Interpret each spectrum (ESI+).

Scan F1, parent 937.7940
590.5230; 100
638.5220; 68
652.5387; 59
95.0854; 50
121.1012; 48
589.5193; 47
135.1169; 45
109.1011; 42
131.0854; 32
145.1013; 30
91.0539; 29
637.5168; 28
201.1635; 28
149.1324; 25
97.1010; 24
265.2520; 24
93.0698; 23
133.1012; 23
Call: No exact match. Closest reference: TG 57:7 ([M+NH4]+ 936.8015), shifted by +0.9952 (+N -CH). (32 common, 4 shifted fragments) Formula C59H101NO6, [M+NH4]+. The formula is firmer than the structure. Observed at 70.2 min.

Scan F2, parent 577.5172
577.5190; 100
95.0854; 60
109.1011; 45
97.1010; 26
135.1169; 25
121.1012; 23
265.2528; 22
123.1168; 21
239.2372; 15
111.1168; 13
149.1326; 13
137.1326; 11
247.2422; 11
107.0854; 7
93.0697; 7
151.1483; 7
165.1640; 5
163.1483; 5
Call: The ion is C37H69O4+. Class: Glycerolipids. Observed at 70.3 min.

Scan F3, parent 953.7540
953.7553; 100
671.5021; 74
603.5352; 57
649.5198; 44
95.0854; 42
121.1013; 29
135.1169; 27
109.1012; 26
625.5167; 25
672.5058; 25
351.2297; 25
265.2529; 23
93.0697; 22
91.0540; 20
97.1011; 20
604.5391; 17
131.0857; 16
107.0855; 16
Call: Tentative composition C61H102NaO6+. Observed at 70.3 min.

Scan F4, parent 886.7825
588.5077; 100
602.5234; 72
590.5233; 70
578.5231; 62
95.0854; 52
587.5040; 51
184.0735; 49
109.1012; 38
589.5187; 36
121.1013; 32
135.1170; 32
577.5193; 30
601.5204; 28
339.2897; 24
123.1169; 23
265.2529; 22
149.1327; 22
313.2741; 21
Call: Lipid: TG 53:4 (C56H100O6, [M+NH4]+). Observed at 70.4 min.

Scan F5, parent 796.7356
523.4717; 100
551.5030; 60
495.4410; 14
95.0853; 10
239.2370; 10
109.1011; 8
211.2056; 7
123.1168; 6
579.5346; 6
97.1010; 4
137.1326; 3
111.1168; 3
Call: [M+NH4]+ of TG 46:0, C49H94O6 (rule-based lipid annotation). Observed at 70.6 min.

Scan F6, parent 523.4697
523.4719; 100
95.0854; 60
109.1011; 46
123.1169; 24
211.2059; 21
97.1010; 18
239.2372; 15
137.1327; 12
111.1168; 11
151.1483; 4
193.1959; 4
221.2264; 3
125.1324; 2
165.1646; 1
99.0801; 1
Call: The ion is C33H63O4+. Class: Glycerolipids. Observed at 70.6 min.

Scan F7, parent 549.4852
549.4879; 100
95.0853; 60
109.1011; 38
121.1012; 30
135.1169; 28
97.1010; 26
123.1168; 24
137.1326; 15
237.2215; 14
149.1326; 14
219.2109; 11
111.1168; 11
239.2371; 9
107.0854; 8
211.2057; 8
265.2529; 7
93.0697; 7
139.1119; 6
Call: The ion is C35H65O4+. Class: Glycerolipids. Observed at 70.7 min.

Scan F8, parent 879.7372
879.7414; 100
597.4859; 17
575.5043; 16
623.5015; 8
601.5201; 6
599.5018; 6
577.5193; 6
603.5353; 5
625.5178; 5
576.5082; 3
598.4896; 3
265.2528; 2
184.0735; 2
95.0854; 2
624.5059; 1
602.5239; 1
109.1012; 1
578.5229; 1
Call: Likely formula C55H100O6 ([M+Na]+, ion C55H100NaO6+). Class: Glycerolipids. Observed at 70.7 min.

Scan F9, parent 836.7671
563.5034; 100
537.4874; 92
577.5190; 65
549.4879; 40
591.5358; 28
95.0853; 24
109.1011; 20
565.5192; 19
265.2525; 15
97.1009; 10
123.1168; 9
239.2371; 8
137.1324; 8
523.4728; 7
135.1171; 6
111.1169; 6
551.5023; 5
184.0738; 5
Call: Level 3: TG 49:1 | C52H98O6 | [M+NH4]+. Observed at 70.8 min.

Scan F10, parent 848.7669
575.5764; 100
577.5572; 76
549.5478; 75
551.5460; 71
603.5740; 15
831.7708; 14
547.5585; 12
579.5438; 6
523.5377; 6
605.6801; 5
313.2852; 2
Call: The ion is C53H102NO6+. Class: Glycerolipids. Observed at 70.8 min.

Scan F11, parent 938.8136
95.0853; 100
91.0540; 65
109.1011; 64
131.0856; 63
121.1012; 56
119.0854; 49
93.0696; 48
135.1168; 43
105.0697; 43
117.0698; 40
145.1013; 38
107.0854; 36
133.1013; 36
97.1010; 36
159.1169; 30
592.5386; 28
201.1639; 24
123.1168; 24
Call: Likely formula C60H104O6 ([M+NH4]+, ion C60H108NO6+). Class: Glycerolipids. Observed at 70.9 min.

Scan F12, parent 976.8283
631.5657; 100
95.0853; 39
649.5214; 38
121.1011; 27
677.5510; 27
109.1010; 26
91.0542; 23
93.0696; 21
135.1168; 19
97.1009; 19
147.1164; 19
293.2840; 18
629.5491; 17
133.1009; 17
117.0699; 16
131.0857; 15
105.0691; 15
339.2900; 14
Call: triacylglycerol; TG 60:8; C63H106O6; [M+NH4]+. Only the total of carbons and double bonds is known. Observed at 71.0 min.

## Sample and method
Species: Homo sapiens
MS platform: LTQ Orbitrap Velos
Sample: time: 3 hours; method: lipidomics, positive mode; material: Calu-3 2B4 cells; treatment: icMERS-CoV infection
Dataset: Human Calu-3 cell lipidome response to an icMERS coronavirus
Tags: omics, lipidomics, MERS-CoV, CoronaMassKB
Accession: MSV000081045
